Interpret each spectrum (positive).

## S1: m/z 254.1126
70.0647|100 = C4H8N+, 78.0832|2, 98.0598|3, 155.0807|3, 183.0757|17 = C8H11N2O3+ loss of C3H5NO
Best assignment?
The ion is C11H16N3O4+. Estimated probability 0.99. It comes off at 283 s. CE 35.

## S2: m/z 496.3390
89.0592|61, 89.0621|22, 104.1066|46 = C5H14NO+, 118.9855|20, 124.9985|20 = C2H6O4P+, 133.0853|28, 134.0924|21, 177.1111|26, 184.0727|100 = C5H15NO4P+, 209.0718|21, 283.1730|59, 308.1646|23, 478.3254|21 = C24H49NO6P+ loss of H2O, 496.3384|66 = precursor
What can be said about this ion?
Level 3: LPC 16:0 | C24H50NO7P | [M+H]+. It comes off at 284 s. CE 35.

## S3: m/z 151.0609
59.9740|11, 89.0592|22, 92.9580|12, 110.0342|47 = C4H4N3O+ loss of C2H3N, 151.0607|100 = precursor
What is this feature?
The ion is C6H7N4O+. Estimated probability 0.94. It comes off at 284 s. CE 35.

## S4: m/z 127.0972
68.0491|37 = C4H6N+ loss of CH5N3, 85.0756|100 = C4H9N2+ loss of CH2N2, 110.0707|33 = C5H8N3+ loss of NH3, 127.0972|34 = precursor
Which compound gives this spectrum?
Ion C5H11N4+, likely [M+H]+ of C5H10N4; structure open. Estimated probability 0.87. It comes off at 284 s. CE 35.
Candidates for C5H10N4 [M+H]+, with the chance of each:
- 2-(3-cyanopropyl)guanidine, N#CCCCN=C(N)N: 49%
- 5,6-dihydro-1H-pyridazine-2-carboximidamide, N=C(N)N1C=CCCN1: 4%
- none of these: 47%

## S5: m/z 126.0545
53.0383|10 = C4H5+ loss of C2H3NO2, 54.0335|4 = C3H4N+ loss of C3H4O2, 55.0176|2 = C3H3O+ loss of C3H5NO, 55.0540|2 = C4H7+ loss of C2HNO2, 56.0492|7 = C3H6N+ loss of C3H2O2, 57.0332|2 = C3H5O+ loss of C3H3NO, 65.9906|1, 68.9968|2 = C3HO2+ loss of C3H7N, 70.0647|4 = C4H8N+ loss of C2O2, 71.0124|10 = C3H3O2+ loss of C3H5N, 77.8859|1, 80.0491|5 = C5H6N+ loss of CH2O2, 81.0331|7 = C5H5O+ loss of CH3NO, 84.9594|1, 98.0595|3 = C5H8NO+ loss of CO, 108.0438|4 = C6H6NO+ loss of H2O, 109.0276|2 = C6H5O2+ loss of NH3, 112.0866|1, 124.1170|1, 126.0544|100 = precursor
Which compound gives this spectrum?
The ion is C6H8NO2+. Estimated probability 1.00. It comes off at 285 s. CE 35.

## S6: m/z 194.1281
58.0647|3 = C3H8N+, 107.0485|6 = C7H7O+ loss of C3H9N3, 117.9604|1, 133.0753|2 = C8H9N2+ loss of C2H7NO, 135.0434|11, 135.0915|3 = C8H11N2+ loss of C2H5NO, 136.8244|1, 148.0986|3, 149.1063|2 = C9H13N2+ loss of CH3NO, 149.1841|1, 156.8749|1, 176.1173|27 = C10H14N3+ loss of H2O, 194.1278|100 = precursor
Best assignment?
The ion is C10H16N3O+. Estimated probability 0.98. It comes off at 285 s. CE 35.

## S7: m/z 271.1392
70.0647|100 = C4H8N+, 155.0807|11 = C7H11N2O2+, 183.0757|39 = C8H11N2O3+ loss of C3H8N2O, 226.1177|3
Best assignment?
Ion C11H19N4O4+, likely [M+H]+ of C11H18N4O4; structure open. Class: Carboxylic acids and derivatives. Estimated probability 0.97. It comes off at 285 s. CE 35.
Candidates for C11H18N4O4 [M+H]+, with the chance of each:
- CC(NC(=O)C1CCCN1C(=O)CNC=O)C(N)=O (in silico): 11%
- CC(NC(=O)CNC(=O)C1CCCN1C=O)C(N)=O (in silico): 8%
- none of these: 81%

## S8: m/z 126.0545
53.0383|7 = C4H5+ loss of C2H3NO2, 54.0335|4 = C3H4N+ loss of C3H4O2, 55.0175|2 = C3H3O+ loss of C3H5NO, 55.0540|2 = C4H7+ loss of C2HNO2, 56.0491|5 = C3H6N+ loss of C3H2O2, 57.0332|2 = C3H5O+ loss of C3H3NO, 58.0649|1, 68.9967|3 = C3HO2+ loss of C3H7N, 70.0647|4 = C4H8N+ loss of C2O2, 71.0123|7 = C3H3O2+ loss of C3H5N, 74.8883|1, 80.0491|5 = C5H6N+ loss of CH2O2, 81.0331|6 = C5H5O+ loss of CH3NO, 84.9594|1, 98.0596|2 = C5H8NO+ loss of CO, 108.0438|4 = C6H6NO+ loss of H2O, 109.0278|3 = C6H5O2+ loss of NH3, 126.0544|100 = precursor
What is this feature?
The ion is C6H8NO2+. Estimated probability 1.00. It comes off at 288 s. CE 35.

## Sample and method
Sample origin: Homo sapiens
Instrument: Obitrap ID-X Tribrid
Sample metadata: method: HILIC, positive ESI, metabolomics; decomposition stage: Fresh; time: 2-10 days (fresh, pre-placement); clinical group: deceased body donor; material: tibial bone
Data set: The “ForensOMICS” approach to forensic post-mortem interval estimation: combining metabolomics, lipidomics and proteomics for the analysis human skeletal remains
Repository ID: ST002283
